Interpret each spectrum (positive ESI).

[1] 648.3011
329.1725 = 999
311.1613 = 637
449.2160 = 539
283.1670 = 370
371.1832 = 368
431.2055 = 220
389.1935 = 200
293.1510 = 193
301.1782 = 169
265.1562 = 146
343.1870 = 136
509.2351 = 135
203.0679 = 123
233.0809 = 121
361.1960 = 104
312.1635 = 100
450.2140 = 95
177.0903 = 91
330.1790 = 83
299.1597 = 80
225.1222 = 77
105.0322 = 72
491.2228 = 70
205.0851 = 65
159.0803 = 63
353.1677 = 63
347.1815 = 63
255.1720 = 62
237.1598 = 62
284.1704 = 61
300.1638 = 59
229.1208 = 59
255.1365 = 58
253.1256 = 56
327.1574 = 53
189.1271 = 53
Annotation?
C33H46NO12+; most likely C33H42O12 as [M+NH4]+. No structure assigned. RT 155 s.
Assigned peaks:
m/z 509.2351 C26H37O10+
m/z 450.2140 C23H32NO8+
m/z 449.2160 C24H33O8+
m/z 431.2055 C24H31O7+
m/z 389.1935 C22H29O6+
m/z 371.1832 C22H27O5+
m/z 347.1815 C27H23+
m/z 329.1725 C20H25O4+
m/z 327.1574 C20H23O4+
m/z 301.1782 C19H25O3+
m/z 300.1638 C11H26NO8+
m/z 283.1670 C19H23O2+
m/z 255.1365 C17H19O2+
m/z 233.0809 C13H13O4+
m/z 229.1208 C15H17O2+
m/z 205.0851 C12H13O3+
m/z 189.1271 C13H17O+
m/z 177.0903 C11H13O2+
m/z 159.0803 C11H11O+
m/z 105.0322 C7H5O+

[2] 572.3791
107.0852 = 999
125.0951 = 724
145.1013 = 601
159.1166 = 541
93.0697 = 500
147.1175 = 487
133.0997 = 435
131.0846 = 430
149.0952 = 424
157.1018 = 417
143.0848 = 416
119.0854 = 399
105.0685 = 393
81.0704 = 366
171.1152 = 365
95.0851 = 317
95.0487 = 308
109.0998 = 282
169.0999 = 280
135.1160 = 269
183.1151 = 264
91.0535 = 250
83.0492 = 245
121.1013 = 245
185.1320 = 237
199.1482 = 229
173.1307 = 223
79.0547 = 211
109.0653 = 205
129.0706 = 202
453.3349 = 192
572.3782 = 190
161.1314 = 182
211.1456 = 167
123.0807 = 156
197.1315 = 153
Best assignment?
Level 3: related to the [M+NH4]+ ion of a known compound, C=C1C(OC2OC(CO)C(O)C(O)C2O)CC2C(C)(C)C(O)CCC2(C)C1CCC(C)=CCO, with +C4H6O (+70.0419 Da). Likely C30H50O9, observed as [M+NH4]+. The link is tentative. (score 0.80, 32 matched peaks). RT 163 s.
Assigned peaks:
m/z 572.3782 C30H54NO9+ precursor
m/z 199.1482 C15H19+
m/z 197.1315 C15H17+
m/z 185.1320 C14H17+
m/z 169.0999 C13H13+
m/z 161.1314 C12H17+
m/z 159.1166 C12H15+
m/z 157.1018 C12H13+
m/z 149.0952 C10H13O+
m/z 147.1175 C11H15+
m/z 145.1013 C11H13+
m/z 143.0848 C11H11+
m/z 135.1160 C10H15+
m/z 131.0846 C10H11+
m/z 129.0706 C10H9+
m/z 125.0951 C8H13O+
m/z 121.1013 C9H13+
m/z 119.0854 C9H11+
m/z 109.0653 C7H9O+
m/z 107.0852 C8H11+
m/z 95.0851 C7H11+
m/z 93.0697 C7H9+
m/z 91.0535 C7H7+
m/z 81.0704 C6H9+
m/z 79.0547 C6H7+

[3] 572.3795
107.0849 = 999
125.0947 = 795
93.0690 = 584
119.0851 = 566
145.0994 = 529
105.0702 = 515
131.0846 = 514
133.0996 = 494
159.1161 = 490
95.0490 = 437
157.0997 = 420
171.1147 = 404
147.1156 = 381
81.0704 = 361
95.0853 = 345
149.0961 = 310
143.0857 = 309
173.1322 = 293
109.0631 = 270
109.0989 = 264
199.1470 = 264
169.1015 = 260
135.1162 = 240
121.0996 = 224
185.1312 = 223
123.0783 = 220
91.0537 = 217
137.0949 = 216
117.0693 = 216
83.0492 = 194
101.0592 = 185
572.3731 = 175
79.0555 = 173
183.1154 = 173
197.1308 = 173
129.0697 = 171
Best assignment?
C30H54NO9+; most likely C30H50O9 as [M+NH4]+. No structure assigned. RT 164 s.
Assigned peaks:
m/z 572.3731 C30H54NO9+ precursor
m/z 199.1470 C15H19+
m/z 185.1312 C14H17+
m/z 183.1154 C14H15+
m/z 173.1322 C13H17+
m/z 169.1015 C13H13+
m/z 159.1161 C12H15+
m/z 149.0961 C10H13O+
m/z 147.1156 C11H15+
m/z 143.0857 C11H11+
m/z 137.0949 C9H13O+
m/z 135.1162 C10H15+
m/z 131.0846 C10H11+
m/z 129.0697 C10H9+
m/z 119.0851 C9H11+
m/z 117.0693 C9H9+
m/z 107.0849 C8H11+
m/z 105.0702 C8H9+
m/z 101.0592 C5H9O2+
m/z 95.0853 C7H11+
m/z 95.0490 C6H7O+
m/z 93.0690 C7H9+
m/z 91.0537 C7H7+
m/z 83.0492 C5H7O+
m/z 81.0704 C6H9+
m/z 79.0555 C6H7+

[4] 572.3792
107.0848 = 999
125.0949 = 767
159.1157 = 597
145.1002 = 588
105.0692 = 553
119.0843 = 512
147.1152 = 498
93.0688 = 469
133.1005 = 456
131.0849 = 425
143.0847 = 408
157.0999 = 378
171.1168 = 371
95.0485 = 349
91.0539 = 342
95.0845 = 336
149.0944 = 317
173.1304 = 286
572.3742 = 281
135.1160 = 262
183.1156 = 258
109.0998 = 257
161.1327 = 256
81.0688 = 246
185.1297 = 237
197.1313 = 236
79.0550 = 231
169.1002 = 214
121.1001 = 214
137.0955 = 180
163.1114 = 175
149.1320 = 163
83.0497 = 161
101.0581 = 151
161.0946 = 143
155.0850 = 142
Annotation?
Level 3: related to the [M+NH4]+ ion of a known compound, C=C1C(OC2OC(CO)C(O)C(O)C2O)CC2C(C)(C)C(O)CCC2(C)C1CCC(C)=CCO, with +C4H6O (+70.0419 Da). So [M+NH4]+ of C30H50O9. Treat the relationship as a lead only. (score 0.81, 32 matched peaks). RT 164 s.
Assigned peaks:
m/z 572.3742 C30H54NO9+ precursor
m/z 197.1313 C15H17+
m/z 171.1168 C13H15+
m/z 169.1002 C13H13+
m/z 163.1114 C11H15O+
m/z 161.1327 C12H17+
m/z 159.1157 C12H15+
m/z 145.1002 C11H13+
m/z 143.0847 C11H11+
m/z 137.0955 C9H13O+
m/z 135.1160 C10H15+
m/z 133.1005 C10H13+
m/z 131.0849 C10H11+
m/z 125.0949 C8H13O+
m/z 121.1001 C9H13+
m/z 119.0843 C9H11+
m/z 107.0848 C8H11+
m/z 105.0692 C8H9+
m/z 95.0845 C7H11+
m/z 93.0688 C7H9+
m/z 91.0539 C7H7+
m/z 81.0688 C6H9+
m/z 79.0550 C6H7+

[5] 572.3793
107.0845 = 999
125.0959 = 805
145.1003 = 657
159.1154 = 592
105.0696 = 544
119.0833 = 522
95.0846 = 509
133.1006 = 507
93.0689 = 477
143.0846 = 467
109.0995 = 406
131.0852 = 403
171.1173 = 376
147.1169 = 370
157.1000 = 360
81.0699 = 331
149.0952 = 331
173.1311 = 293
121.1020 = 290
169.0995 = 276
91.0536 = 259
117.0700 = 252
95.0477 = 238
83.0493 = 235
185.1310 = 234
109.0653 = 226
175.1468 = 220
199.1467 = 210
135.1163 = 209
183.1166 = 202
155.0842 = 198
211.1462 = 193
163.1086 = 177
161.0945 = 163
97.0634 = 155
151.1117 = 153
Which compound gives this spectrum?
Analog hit: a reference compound | C=C1C(OC2OC(CO)C(O)C(O)C2O)CC2C(C)(C)C(O)CCC2(C)C1CCC(C)=CCO | [M+NH4]+ | delta +70.0419 | +C4H6O. Ion C30H54NO9+, neutral C30H50O9. The link is tentative. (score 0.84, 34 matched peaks). RT 165 s.
Assigned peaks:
m/z 199.1467 C15H19+
m/z 185.1310 C14H17+
m/z 175.1468 C13H19+
m/z 173.1311 C13H17+
m/z 171.1173 C13H15+
m/z 157.1000 C12H13+
m/z 151.1117 C10H15O+
m/z 149.0952 C10H13O+
m/z 147.1169 C11H15+
m/z 145.1003 C11H13+
m/z 143.0846 C11H11+
m/z 135.1163 C10H15+
m/z 133.1006 C10H13+
m/z 131.0852 C10H11+
m/z 125.0959 C8H13O+
m/z 121.1020 C9H13+
m/z 117.0700 C9H9+
m/z 109.0653 C7H9O+
m/z 107.0845 C8H11+
m/z 105.0696 C8H9+
m/z 95.0846 C7H11+
m/z 93.0689 C7H9+
m/z 91.0536 C7H7+
m/z 81.0699 C6H9+

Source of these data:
Organism or sample type: Euphorbia cyparissias
Mass spectrometer: Maxis II q-TOF
Preparation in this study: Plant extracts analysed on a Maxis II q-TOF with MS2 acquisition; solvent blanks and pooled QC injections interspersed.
Title: Various plant parts
Keywords: Euphorbia, LC-MS
